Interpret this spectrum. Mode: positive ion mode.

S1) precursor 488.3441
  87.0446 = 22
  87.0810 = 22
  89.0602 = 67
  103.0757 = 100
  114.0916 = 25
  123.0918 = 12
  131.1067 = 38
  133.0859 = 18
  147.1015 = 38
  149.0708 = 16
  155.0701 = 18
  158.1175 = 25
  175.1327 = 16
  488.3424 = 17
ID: The ion is C22H50NO10+. Likely class: Organooxygen compounds. Confidence 0.91. tR 3.7 min.
Assigned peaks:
m/z 87.0446 C4H7O2+
m/z 87.0810 C5H11O+
m/z 89.0602 C4H9O2+
m/z 103.0757 C5H11O2+
m/z 131.1067 C7H15O2+
m/z 133.0859 C6H13O3+
m/z 147.1015 C7H15O3+
m/z 158.1175 C8H16NO2+
m/z 175.1327 C9H19O3+
m/z 488.3424 precursor

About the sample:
Organism or sample type: Homo sapiens
MS platform: Q Exactive
Preparation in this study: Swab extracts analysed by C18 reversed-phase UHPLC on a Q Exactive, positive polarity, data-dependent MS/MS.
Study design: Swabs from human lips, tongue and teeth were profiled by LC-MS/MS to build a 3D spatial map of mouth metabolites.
Method: C18 RP-UHPLC, Q Exactive, positive mode
Material: mouth swab
Data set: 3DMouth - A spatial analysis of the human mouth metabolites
